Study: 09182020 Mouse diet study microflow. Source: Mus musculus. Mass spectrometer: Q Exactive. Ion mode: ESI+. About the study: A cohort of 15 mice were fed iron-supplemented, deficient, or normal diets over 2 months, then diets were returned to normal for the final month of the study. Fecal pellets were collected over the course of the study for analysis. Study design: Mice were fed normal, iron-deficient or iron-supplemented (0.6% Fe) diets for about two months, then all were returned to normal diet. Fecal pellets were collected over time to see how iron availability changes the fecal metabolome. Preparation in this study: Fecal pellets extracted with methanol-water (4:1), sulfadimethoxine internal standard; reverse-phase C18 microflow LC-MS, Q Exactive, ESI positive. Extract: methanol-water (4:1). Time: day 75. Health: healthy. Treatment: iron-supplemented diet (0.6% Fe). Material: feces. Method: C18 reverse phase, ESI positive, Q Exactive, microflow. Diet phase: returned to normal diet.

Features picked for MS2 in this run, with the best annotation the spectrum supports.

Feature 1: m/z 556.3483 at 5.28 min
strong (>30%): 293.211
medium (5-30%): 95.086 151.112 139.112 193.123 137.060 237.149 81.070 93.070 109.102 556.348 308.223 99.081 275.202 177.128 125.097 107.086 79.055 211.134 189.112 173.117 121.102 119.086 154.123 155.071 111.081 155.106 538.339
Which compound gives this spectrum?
Tentative composition C29H50NO9+. Another ion of the same compound would help confirm this. Estimated probability 0.82.
Annotated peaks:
  556.348 = precursor
  538.339 = C29H48NO8+ (H2O lost)
  308.223 = C18H30NO3+
  293.211 = C18H29O3+
  237.149 = C14H21O3+
  211.134 = C12H19O3+
  193.123 = C12H17O2+
  189.112 = C9H17O4+
  177.128 = C12H17O+
  173.117 = C9H17O3+
  155.106 = C9H15O2+
  155.071 = C8H11O3+
  154.123 = C9H16NO+
  151.112 = C10H15O+
  139.112 = C9H15O+
  137.060 = C8H9O2+
  125.097 = C8H13O+
  119.086 = C9H11+
  111.081 = C7H11O+
  109.102 = C8H13+
  107.086 = C8H11+
  99.081 = C6H11O+
  95.086 = C7H11+
  93.070 = C7H9+
  81.070 = C6H9+
  79.055 = C6H7+

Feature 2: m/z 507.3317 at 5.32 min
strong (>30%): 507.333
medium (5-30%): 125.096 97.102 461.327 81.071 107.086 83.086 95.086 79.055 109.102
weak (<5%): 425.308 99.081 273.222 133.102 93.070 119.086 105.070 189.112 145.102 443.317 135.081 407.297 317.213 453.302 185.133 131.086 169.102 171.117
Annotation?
Formula only (level 4): C29H46O7, [M+H]+.
Annotated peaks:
  507.333 = precursor
  461.327 = C28H45O5+ (CH2O2 lost)
  453.302 = C29H41O4+ (3 H2O lost)
  443.317 = C28H43O4+ (CH2O2 + H2O lost)
  273.222 = C19H29O+
  189.112 = C9H17O4+
  185.133 = C14H17+
  171.117 = C13H15+
  169.102 = C13H13+
  145.102 = C11H13+
  135.081 = C9H11O+
  131.086 = C10H11+
  125.096 = C8H13O+
  119.086 = C9H11+
  109.102 = C8H13+
  107.086 = C8H11+
  105.070 = C8H9+
  99.081 = C6H11O+
  97.102 = C7H13+
  95.086 = C7H11+
  93.070 = C7H9+
  83.086 = C6H11+
  81.071 = C6H9+
  79.055 = C6H7+

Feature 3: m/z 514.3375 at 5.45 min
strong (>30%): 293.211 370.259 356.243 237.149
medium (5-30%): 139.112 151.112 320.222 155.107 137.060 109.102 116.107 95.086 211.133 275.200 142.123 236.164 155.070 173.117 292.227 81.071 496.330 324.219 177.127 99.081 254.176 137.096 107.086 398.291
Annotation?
Ion C27H48NO8+; neutral C27H47NO8, RDBE 5; structure open.
Annotated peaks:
  398.291 = C22H40NO5+
  370.259 = C20H36NO5+
  356.243 = C19H34NO5+
  320.222 = C19H30NO3+
  293.211 = C18H29O3+
  254.176 = C14H24NO3+
  237.149 = C14H21O3+
  236.164 = C14H22NO2+
  211.133 = C12H19O3+
  177.127 = C12H17O+
  173.117 = C9H17O3+
  155.107 = C9H15O2+
  155.070 = C8H11O3+
  151.112 = C10H15O+
  142.123 = C8H16NO+
  139.112 = C9H15O+
  137.096 = C9H13O+
  137.060 = C8H9O2+
  116.107 = C6H14NO+
  109.102 = C8H13+
  107.086 = C8H11+
  99.081 = C6H11O+
  95.086 = C7H11+
  81.071 = C6H9+

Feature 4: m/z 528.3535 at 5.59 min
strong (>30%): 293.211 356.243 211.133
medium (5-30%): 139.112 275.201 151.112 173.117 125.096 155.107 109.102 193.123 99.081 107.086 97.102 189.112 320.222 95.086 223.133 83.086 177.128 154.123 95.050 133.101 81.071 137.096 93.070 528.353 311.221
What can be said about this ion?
Best formula C28H49NO8 as [M+H]+; not identified further.
Annotated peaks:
  528.353 = precursor
  356.243 = C19H34NO5+
  320.222 = C19H30NO3+
  293.211 = C18H29O3+
  275.201 = C18H27O2+
  223.133 = C13H19O3+
  211.133 = C12H19O3+
  193.123 = C12H17O2+
  189.112 = C9H17O4+
  177.128 = C12H17O+
  173.117 = C9H17O3+
  155.107 = C9H15O2+
  154.123 = C9H16NO+
  151.112 = C10H15O+
  139.112 = C9H15O+
  137.096 = C9H13O+
  125.096 = C8H13O+
  109.102 = C8H13+
  107.086 = C8H11+
  99.081 = C6H11O+
  97.102 = C7H13+
  95.086 = C7H11+
  95.050 = C6H7O+
  93.070 = C7H9+
  83.086 = C6H11+
  81.071 = C6H9+

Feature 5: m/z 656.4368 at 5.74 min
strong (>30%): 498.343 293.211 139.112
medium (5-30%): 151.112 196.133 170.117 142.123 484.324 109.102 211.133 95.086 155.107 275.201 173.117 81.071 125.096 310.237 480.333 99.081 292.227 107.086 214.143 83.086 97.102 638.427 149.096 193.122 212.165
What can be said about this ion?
Best formula C35H61NO10 as [M+H]+; not identified further.
Annotated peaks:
  638.427 = C35H60NO9+ (H2O lost)
  498.343 = C27H48NO7+
  480.333 = C27H46NO6+
  293.211 = C18H29O3+
  275.201 = C18H27O2+
  214.143 = C11H20NO3+
  212.165 = C12H22NO2+
  211.133 = C12H19O3+
  196.133 = C11H18NO2+
  173.117 = C9H17O3+
  170.117 = C9H16NO2+
  155.107 = C9H15O2+
  151.112 = C10H15O+
  149.096 = C10H13O+
  142.123 = C8H16NO+
  139.112 = C9H15O+
  125.096 = C8H13O+
  109.102 = C8H13+
  107.086 = C8H11+
  99.081 = C6H11O+
  97.102 = C7H13+
  95.086 = C7H11+
  83.086 = C6H11+
  81.071 = C6H9+

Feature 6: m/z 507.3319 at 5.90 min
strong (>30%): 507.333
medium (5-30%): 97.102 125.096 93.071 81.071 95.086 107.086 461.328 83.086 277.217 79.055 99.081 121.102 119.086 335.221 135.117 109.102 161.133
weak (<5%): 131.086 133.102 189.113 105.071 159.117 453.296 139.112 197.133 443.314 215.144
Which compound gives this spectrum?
Formula C29H46O7 ([M+H]+), rings plus double bonds: 7. No structure assigned.
Annotated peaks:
  507.333 = precursor
  461.328 = C28H45O5+ (CH2O2 lost)
  277.217 = C18H29O2+
  215.144 = C15H19O+
  197.133 = C15H17+
  189.113 = C9H17O4+
  161.133 = C12H17+
  159.117 = C12H15+
  139.112 = C9H15O+
  131.086 = C10H11+
  125.096 = C8H13O+
  119.086 = C9H11+
  109.102 = C8H13+
  107.086 = C8H11+
  105.071 = C8H9+
  99.081 = C6H11O+
  97.102 = C7H13+
  95.086 = C7H11+
  93.071 = C7H9+
  83.086 = C6H11+
  81.071 = C6H9+
  79.055 = C6H7+

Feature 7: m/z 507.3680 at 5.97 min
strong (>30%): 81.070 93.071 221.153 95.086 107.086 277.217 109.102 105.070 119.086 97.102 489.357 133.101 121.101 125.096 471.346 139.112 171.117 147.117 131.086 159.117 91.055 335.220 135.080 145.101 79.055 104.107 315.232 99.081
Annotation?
The ion is C30H51O6+. Estimated probability 0.99.
Annotated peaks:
  277.217 = C18H29O2+
  171.117 = C13H15+
  159.117 = C12H15+
  147.117 = C11H15+
  145.101 = C11H13+
  139.112 = C9H15O+
  135.080 = C9H11O+
  131.086 = C10H11+
  125.096 = C8H13O+
  119.086 = C9H11+
  109.102 = C8H13+
  107.086 = C8H11+
  105.070 = C8H9+
  99.081 = C6H11O+
  97.102 = C7H13+
  95.086 = C7H11+
  93.071 = C7H9+
  91.055 = C7H7+
  81.070 = C6H9+
  79.055 = C6H7+

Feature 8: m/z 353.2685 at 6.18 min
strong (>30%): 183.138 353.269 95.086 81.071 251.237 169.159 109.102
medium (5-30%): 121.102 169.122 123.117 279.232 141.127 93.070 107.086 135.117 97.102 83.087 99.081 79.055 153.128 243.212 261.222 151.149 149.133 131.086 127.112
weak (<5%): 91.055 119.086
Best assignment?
The ion is C21H37O4+. Estimated probability 1.00.
Annotated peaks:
  353.269 = precursor
  279.232 = C18H31O2+ (C3H6O2 lost)
  261.222 = C18H29O+ (C3H8O3 lost)
  251.237 = C17H31O+
  243.212 = C18H27+
  183.138 = C11H19O2+
  169.159 = C11H21O+
  169.122 = C10H17O2+
  153.128 = C10H17O+
  151.149 = C11H19+
  149.133 = C11H17+
  141.127 = C9H17O+
  131.086 = C10H11+
  127.112 = C8H15O+
  123.117 = C9H15+
  119.086 = C9H11+
  109.102 = C8H13+
  107.086 = C8H11+
  99.081 = C6H11O+
  97.102 = C7H13+
  95.086 = C7H11+
  93.070 = C7H9+
  91.055 = C7H7+
  83.087 = C6H11+
  81.071 = C6H9+
  79.055 = C6H7+

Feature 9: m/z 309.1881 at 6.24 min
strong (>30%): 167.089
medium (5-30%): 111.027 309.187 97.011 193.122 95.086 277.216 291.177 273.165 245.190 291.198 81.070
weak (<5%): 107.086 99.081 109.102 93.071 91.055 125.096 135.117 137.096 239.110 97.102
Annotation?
Tentative composition C18H29O2S+. Estimated probability 0.69.
Annotated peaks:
  309.187 = precursor
  277.216 = C18H29O2+ (S lost)
  245.190 = C17H25O+ (CH4OS lost)
  193.122 = C12H17O2+
  167.089 = C10H15S+
  111.027 = C6H7S+
  107.086 = C8H11+
  99.081 = C6H11O+
  97.011 = C5H5S+
  95.086 = C7H11+
  81.070 = C6H9+

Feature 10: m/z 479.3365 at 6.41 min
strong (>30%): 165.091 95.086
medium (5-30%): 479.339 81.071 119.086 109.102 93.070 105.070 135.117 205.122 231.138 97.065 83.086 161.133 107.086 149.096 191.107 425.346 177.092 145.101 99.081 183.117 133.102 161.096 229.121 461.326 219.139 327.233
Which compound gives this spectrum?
Tentative composition C28H47O6+. Another ion of the same compound would help confirm this. Estimated probability 0.58.
Annotated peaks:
  479.339 = precursor
  461.326 = C28H45O5+ (H2O lost)
  231.138 = C15H19O2+
  219.139 = C14H19O2+
  205.122 = C13H17O2+
  191.107 = C12H15O2+
  183.117 = C14H15+
  177.092 = C11H13O2+
  165.091 = C10H13O2+
  161.133 = C12H17+
  161.096 = C11H13O+
  149.096 = C10H13O+
  145.101 = C11H13+
  119.086 = C9H11+
  109.102 = C8H13+
  107.086 = C8H11+
  105.070 = C8H9+
  99.081 = C6H11O+
  97.065 = C6H9O+
  95.086 = C7H11+
  93.070 = C7H9+
  83.086 = C6H11+
  81.071 = C6H9+

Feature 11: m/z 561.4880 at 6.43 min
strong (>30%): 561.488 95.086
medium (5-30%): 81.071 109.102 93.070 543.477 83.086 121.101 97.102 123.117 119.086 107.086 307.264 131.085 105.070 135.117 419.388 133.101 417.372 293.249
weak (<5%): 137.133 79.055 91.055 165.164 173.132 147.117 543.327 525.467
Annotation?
The ion is C36H65O4+. Estimated probability 1.00.
Annotated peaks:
  561.488 = precursor
  525.467 = C36H61O2+ (2 H2O lost)
  419.388 = C28H51O2+
  307.264 = C20H35O2+
  293.249 = C19H33O2+
  173.132 = C13H17+
  165.164 = C12H21+
  147.117 = C11H15+
  137.133 = C10H17+
  131.085 = C10H11+
  123.117 = C9H15+
  119.086 = C9H11+
  109.102 = C8H13+
  107.086 = C8H11+
  105.070 = C8H9+
  97.102 = C7H13+
  95.086 = C7H11+
  93.070 = C7H9+
  91.055 = C7H7+
  83.086 = C6H11+
  81.071 = C6H9+
  79.055 = C6H7+

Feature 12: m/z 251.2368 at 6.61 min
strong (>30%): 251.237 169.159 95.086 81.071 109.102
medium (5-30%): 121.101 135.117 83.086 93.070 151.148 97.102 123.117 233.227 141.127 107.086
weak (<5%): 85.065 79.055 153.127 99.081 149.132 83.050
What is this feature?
The ion is C17H31O+. Estimated probability 1.00.
Annotated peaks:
  251.237 = precursor
  233.227 = C17H29+ (H2O lost)
  169.159 = C11H21O+ (C6H10 lost)
  151.148 = C11H19+
  141.127 = C9H17O+
  123.117 = C9H15+
  109.102 = C8H13+
  107.086 = C8H11+
  97.102 = C7H13+
  95.086 = C7H11+
  93.070 = C7H9+
  85.065 = C5H9O+
  83.086 = C6H11+
  81.071 = C6H9+
  79.055 = C6H7+

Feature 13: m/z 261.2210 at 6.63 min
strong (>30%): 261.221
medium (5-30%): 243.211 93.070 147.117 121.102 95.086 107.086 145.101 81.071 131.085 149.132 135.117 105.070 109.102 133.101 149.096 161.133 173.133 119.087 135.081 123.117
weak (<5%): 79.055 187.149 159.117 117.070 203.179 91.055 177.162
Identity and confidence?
The ion is C18H29O+. Estimated probability 1.00.
Annotated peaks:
  261.221 = precursor
  243.211 = C18H27+ (H2O lost)
  187.149 = C14H19+ (C4H10O lost)
  173.133 = C13H17+ (C5H12O lost)
  161.133 = C12H17+
  159.117 = C12H15+
  149.132 = C11H17+
  149.096 = C10H13O+
  147.117 = C11H15+
  145.101 = C11H13+
  135.081 = C9H11O+
  131.085 = C10H11+
  123.117 = C9H15+
  119.087 = C9H11+
  117.070 = C9H9+
  109.102 = C8H13+
  107.086 = C8H11+
  105.070 = C8H9+
  95.086 = C7H11+
  93.070 = C7H9+
  91.055 = C7H7+
  81.071 = C6H9+
  79.055 = C6H7+

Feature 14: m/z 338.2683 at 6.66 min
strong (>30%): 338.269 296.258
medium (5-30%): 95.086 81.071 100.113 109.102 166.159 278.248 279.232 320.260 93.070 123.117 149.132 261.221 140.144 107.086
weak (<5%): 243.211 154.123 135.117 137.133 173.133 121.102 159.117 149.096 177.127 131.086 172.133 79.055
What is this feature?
The ion is C20H36NO3+. Estimated probability 1.00.
Annotated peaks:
  338.269 = precursor
  320.260 = C20H34NO2+ (H2O lost)
  296.258 = C18H34NO2+ (C2H2O lost)
  278.248 = C18H32NO+ (C2H4O2 lost)
  261.221 = C18H29O+ (C2H7NO2 lost)
  243.211 = C18H27+ (C2H9NO3 lost)
  177.127 = C12H17O+
  173.133 = C13H17+
  172.133 = C9H18NO2+
  166.159 = C11H20N+
  159.117 = C12H15+
  154.123 = C9H16NO+
  149.132 = C11H17+
  149.096 = C10H13O+
  140.144 = C9H18N+
  137.133 = C10H17+
  131.086 = C10H11+
  123.117 = C9H15+
  109.102 = C8H13+
  107.086 = C8H11+
  100.113 = C6H14N+
  95.086 = C7H11+
  93.070 = C7H9+
  81.071 = C6H9+
  79.055 = C6H7+

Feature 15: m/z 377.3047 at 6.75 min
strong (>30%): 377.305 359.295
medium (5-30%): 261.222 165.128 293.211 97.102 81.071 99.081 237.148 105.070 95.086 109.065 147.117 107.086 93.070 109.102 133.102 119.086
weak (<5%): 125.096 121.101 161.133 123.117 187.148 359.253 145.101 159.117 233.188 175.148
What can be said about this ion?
The ion is C24H41O3+. Estimated probability 0.99.
Annotated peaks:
  377.305 = precursor
  359.295 = C24H39O2+ (H2O lost)
  293.211 = C18H29O3+ (C6H12 lost)
  261.222 = C18H29O+
  237.148 = C14H21O3+
  187.148 = C14H19+
  175.148 = C13H19+
  165.128 = C11H17O+
  161.133 = C12H17+
  159.117 = C12H15+
  147.117 = C11H15+
  145.101 = C11H13+
  125.096 = C8H13O+
  123.117 = C9H15+
  119.086 = C9H11+
  109.102 = C8H13+
  109.065 = C7H9O+
  107.086 = C8H11+
  105.070 = C8H9+
  99.081 = C6H11O+
  97.102 = C7H13+
  95.086 = C7H11+
  93.070 = C7H9+
  81.071 = C6H9+

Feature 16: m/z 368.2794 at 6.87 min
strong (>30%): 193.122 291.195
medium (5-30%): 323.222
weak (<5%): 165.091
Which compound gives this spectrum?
Tentative composition C21H38NO4+. Estimated probability 0.64.
Annotated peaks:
  323.222 = C19H31O4+ (C2H7N lost)
  291.195 = C18H27O3+ (C3H11NO lost)
  193.122 = C12H17O2+
  165.091 = C10H13O2+

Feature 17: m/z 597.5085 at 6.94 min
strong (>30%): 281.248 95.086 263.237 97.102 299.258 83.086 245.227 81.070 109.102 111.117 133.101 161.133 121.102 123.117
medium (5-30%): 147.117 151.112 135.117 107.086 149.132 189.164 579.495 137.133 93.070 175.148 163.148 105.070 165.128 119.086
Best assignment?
The ion is C36H69O6+. Estimated probability 0.99.
Annotated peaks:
  299.258 = C18H35O3+
  281.248 = C18H33O2+
  263.237 = C18H31O+
  245.227 = C18H29+
  189.164 = C14H21+
  175.148 = C13H19+
  165.128 = C11H17O+
  163.148 = C12H19+
  161.133 = C12H17+
  151.112 = C10H15O+
  149.132 = C11H17+
  147.117 = C11H15+
  137.133 = C10H17+
  123.117 = C9H15+
  119.086 = C9H11+
  111.117 = C8H15+
  109.102 = C8H13+
  107.086 = C8H11+
  105.070 = C8H9+
  97.102 = C7H13+
  95.086 = C7H11+
  93.070 = C7H9+
  83.086 = C6H11+
  81.070 = C6H9+

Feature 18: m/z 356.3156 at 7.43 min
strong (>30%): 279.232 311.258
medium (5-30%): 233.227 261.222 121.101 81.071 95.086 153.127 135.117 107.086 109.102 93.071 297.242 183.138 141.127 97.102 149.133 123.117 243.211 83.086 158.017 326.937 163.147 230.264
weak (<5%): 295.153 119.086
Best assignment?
The ion is C21H42NO3+. Estimated probability 0.99.
Annotated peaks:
  311.258 = C19H35O3+ (C2H7N lost)
  297.242 = C18H33O3+ (C3H9N lost)
  279.232 = C18H31O2+ (C3H11NO lost)
  261.222 = C18H29O+ (C3H13NO2 lost)
  243.211 = C18H27+
  183.138 = C11H19O2+
  153.127 = C10H17O+
  149.133 = C11H17+
  141.127 = C9H17O+
  123.117 = C9H15+
  119.086 = C9H11+
  109.102 = C8H13+
  107.086 = C8H11+
  97.102 = C7H13+
  95.086 = C7H11+
  93.071 = C7H9+
  83.086 = C6H11+
  81.071 = C6H9+

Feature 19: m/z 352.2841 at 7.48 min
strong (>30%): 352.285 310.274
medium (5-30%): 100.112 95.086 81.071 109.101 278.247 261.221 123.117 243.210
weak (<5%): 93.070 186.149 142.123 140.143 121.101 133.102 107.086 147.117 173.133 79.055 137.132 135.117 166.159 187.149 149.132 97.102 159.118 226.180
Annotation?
The ion is C21H38NO3+. Estimated probability 0.99.
Annotated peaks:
  352.285 = precursor
  310.274 = C19H36NO2+ (C2H2O lost)
  243.210 = C18H27+
  226.180 = C13H24NO2+
  187.149 = C14H19+
  186.149 = C10H20NO2+
  173.133 = C13H17+
  166.159 = C11H20N+
  149.132 = C11H17+
  147.117 = C11H15+
  142.123 = C8H16NO+
  140.143 = C9H18N+
  137.132 = C10H17+
  123.117 = C9H15+
  109.101 = C8H13+
  107.086 = C8H11+
  100.112 = C6H14N+
  97.102 = C7H13+
  95.086 = C7H11+
  93.070 = C7H9+
  81.071 = C6H9+
  79.055 = C6H7+

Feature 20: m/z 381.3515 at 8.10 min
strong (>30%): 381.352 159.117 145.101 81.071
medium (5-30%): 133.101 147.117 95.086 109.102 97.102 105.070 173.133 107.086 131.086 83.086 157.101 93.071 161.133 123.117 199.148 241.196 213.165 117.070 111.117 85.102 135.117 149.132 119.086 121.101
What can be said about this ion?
The ion is C28H45+. Class: Steroids and steroid derivatives. Estimated probability 0.97.
Annotated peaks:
  381.352 = precursor
  241.196 = C18H25+
  213.165 = C16H21+
  199.148 = C15H19+
  173.133 = C13H17+
  161.133 = C12H17+
  159.117 = C12H15+
  157.101 = C12H13+
  149.132 = C11H17+
  147.117 = C11H15+
  145.101 = C11H13+
  131.086 = C10H11+
  123.117 = C9H15+
  119.086 = C9H11+
  117.070 = C9H9+
  111.117 = C8H15+
  109.102 = C8H13+
  107.086 = C8H11+
  105.070 = C8H9+
  97.102 = C7H13+
  95.086 = C7H11+
  93.071 = C7H9+
  85.102 = C6H13+
  83.086 = C6H11+
  81.071 = C6H9+

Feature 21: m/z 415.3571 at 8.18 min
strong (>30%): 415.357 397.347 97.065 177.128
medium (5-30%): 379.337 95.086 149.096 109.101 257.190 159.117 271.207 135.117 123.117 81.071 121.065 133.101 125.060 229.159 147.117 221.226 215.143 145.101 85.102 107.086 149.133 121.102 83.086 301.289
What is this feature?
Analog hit: 7alpha-Hydroxy-4-cholesten-3-one | CC(C)CCCC(C)C1CCC2C3C(O)C=C4CC(=O)CCC4(C)C3CCC12C | [M+H]+ | delta +14.0157 | +CH2. That gives C28H46O2 ([M+H]+). Reads as one more CH2 (methylated form or homolog). The formula is firmer than the structure.
Annotated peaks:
  415.357 = precursor
  397.347 = C28H45O+ (H2O lost)
  379.337 = C28H43+ (2 H2O lost)
  301.289 = C22H37+
  271.207 = C19H27O+
  257.190 = C18H25O+
  229.159 = C16H21O+
  221.226 = C16H29+
  215.143 = C15H19O+
  177.128 = C12H17O+
  159.117 = C12H15+
  149.133 = C11H17+
  149.096 = C10H13O+
  147.117 = C11H15+
  145.101 = C11H13+
  125.060 = C7H9O2+
  123.117 = C9H15+
  121.065 = C8H9O+
  109.101 = C8H13+
  97.065 = C6H9O+
  95.086 = C7H11+
  85.102 = C6H13+
  83.086 = C6H11+
  81.071 = C6H9+

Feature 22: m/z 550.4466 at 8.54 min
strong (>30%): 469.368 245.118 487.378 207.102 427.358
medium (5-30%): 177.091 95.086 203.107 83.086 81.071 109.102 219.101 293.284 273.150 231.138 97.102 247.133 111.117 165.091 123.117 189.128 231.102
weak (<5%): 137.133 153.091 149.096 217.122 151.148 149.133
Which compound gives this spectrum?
Ion C33H60NO5+, likely [M+NH4]+ of C33H56O5; structure open. Estimated probability 0.96.
Annotated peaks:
  487.378 = C31H51O4+ (C2H9NO lost)
  469.368 = C31H49O3+ (C2H11NO2 lost)
  293.284 = C20H37O+
  273.150 = C17H21O3+
  247.133 = C15H19O3+
  245.118 = C15H17O3+
  231.138 = C15H19O2+
  231.102 = C14H15O3+
  219.101 = C13H15O3+
  207.102 = C12H15O3+
  203.107 = C13H15O2+
  189.128 = C13H17O+
  177.091 = C11H13O2+
  165.091 = C10H13O2+
  137.133 = C10H17+
  123.117 = C9H15+
  111.117 = C8H15+
  109.102 = C8H13+
  97.102 = C7H13+
  95.086 = C7H11+
  83.086 = C6H11+
  81.071 = C6H9+

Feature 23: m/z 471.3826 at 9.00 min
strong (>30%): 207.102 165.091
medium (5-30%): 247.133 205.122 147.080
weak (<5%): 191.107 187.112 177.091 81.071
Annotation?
The ion is C31H51O3+. Estimated probability 1.00.
Annotated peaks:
  247.133 = C15H19O3+
  207.102 = C12H15O3+
  205.122 = C13H17O2+
  165.091 = C10H13O2+
  147.080 = C10H11O+

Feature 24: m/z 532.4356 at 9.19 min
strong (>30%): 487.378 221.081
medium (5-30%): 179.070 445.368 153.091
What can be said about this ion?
The ion is C33H58NO4+. Estimated probability 0.97.
Annotated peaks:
  487.378 = C31H51O4+ (C2H7N lost)
  445.368 = C29H49O3+ (C4H9NO lost)
  221.081 = C12H13O4+
  179.070 = C10H11O3+
  153.091 = C9H13O2+

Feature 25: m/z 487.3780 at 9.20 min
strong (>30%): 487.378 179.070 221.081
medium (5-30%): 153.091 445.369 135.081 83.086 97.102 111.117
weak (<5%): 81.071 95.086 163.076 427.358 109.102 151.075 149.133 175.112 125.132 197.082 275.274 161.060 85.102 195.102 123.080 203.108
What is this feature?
The ion is C31H51O4+. Class: Prenol lipids. Estimated probability 1.00. Possibly an in-source product of 24.
Annotated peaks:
  487.378 = precursor
  445.369 = C29H49O3+ (C2H2O lost)
  427.358 = C29H47O2+ (C2H4O2 lost)
  221.081 = C12H13O4+
  179.070 = C10H11O3+
  175.112 = C12H15O+
  163.076 = C10H11O2+
  153.091 = C9H13O2+
  151.075 = C9H11O2+
  149.133 = C11H17+
  135.081 = C9H11O+
  125.132 = C9H17+
  111.117 = C8H15+
  109.102 = C8H13+
  97.102 = C7H13+
  95.086 = C7H11+
  83.086 = C6H11+
  81.071 = C6H9+
